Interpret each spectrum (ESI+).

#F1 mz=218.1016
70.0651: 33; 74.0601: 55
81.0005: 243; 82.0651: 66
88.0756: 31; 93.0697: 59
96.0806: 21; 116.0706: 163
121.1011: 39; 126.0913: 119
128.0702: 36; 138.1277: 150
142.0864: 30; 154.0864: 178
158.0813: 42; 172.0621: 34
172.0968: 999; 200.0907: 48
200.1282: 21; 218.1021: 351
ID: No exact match. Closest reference: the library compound, CCC(NC(C(=O)O)C(C)O)C(=O)O ([M+H]+ 206.1023), shifted by +12.0000 (+C). Ion C9H16NO5+, neutral C9H15NO5. The scaffold is a hypothesis. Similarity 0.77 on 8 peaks. Observed at 0.7 min.

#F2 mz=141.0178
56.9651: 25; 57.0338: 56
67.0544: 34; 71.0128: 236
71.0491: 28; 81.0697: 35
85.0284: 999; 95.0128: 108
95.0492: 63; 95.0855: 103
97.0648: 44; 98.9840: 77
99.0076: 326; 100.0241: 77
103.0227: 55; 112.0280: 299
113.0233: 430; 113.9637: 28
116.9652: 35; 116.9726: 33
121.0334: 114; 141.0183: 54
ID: Composition C6H5O4+; not identified further. Observed at 1.3 min.

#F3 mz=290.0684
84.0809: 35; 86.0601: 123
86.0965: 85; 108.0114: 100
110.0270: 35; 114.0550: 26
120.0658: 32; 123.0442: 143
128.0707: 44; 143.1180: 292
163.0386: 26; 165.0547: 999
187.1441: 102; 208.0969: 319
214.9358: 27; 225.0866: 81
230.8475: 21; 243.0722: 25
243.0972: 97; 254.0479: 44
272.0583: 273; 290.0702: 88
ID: Ion C11H16NO6S+, likely [M+H]+ of C11H15NO6S; structure open. Class: Phenols. Observed at 2.3 min.
Structure candidates for C11H15NO6S [M+H]+, most likely first: O=C(CCc1ccc(O)c(O)c1)NCCS(=O)(=O)O (in silico), p=17%; something else, p=83%

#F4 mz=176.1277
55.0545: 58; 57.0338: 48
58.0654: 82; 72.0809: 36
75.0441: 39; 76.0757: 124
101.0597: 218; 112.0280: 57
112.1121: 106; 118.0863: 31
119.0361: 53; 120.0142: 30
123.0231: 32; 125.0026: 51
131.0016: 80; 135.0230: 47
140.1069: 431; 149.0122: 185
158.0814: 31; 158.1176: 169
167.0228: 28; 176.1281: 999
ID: Ion C8H18NO3+, likely [M+H]+ of C8H17NO3; structure open. Observed at 1.4 min.
Structure candidates for C8H17NO3 [M+H]+, most likely first: 5-(2-hydroxypropylamino)pentanoic acid, CC(O)CNCCCCC(=O)O, p=28%; 5-(1-hydroxypropan-2-ylamino)pentanoic acid, CC(CO)NCCCCC(=O)O, p=9%; something else, p=63%

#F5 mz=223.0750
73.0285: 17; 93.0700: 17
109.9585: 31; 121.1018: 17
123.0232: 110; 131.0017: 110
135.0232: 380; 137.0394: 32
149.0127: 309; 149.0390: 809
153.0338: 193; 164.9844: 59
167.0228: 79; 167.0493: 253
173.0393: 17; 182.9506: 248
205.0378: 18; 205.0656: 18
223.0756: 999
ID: Composition C10H16NaO2S+; not identified further. This ion alone may not settle the call. Observed at 1.0 min.

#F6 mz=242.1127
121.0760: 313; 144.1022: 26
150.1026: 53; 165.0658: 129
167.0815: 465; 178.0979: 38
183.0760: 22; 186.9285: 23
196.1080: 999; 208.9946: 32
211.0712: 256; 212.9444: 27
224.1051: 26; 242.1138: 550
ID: Ion C10H16N3O4+, likely [M+H]+ of C10H15N3O4; structure open. Class: Carboxylic acids and derivatives. Observed at 0.7 min.

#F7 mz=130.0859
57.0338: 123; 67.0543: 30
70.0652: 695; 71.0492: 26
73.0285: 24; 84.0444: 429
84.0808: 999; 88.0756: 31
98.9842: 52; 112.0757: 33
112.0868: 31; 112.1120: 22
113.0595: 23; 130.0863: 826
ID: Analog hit: 5-propyloxolan-2-one | CCCC1CCC(=O)O1 | [M+H]+ | delta +0.9952 | +N -CH. Likely C6H11NO2, observed as [M+H]+. Treat the relationship as a lead only. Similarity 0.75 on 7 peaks. Observed at 0.7 min.

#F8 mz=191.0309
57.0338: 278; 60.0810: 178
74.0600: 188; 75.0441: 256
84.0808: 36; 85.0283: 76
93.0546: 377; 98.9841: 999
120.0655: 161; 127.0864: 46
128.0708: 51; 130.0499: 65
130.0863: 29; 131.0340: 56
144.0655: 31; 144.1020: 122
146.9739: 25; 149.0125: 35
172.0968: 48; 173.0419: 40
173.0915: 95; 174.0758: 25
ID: Composition C3H12O7P+; not identified further. This ion alone may not settle the call. Observed at 0.7 min.

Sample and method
Source: Hylobates lar
Instrument: Q Exactive
Preparation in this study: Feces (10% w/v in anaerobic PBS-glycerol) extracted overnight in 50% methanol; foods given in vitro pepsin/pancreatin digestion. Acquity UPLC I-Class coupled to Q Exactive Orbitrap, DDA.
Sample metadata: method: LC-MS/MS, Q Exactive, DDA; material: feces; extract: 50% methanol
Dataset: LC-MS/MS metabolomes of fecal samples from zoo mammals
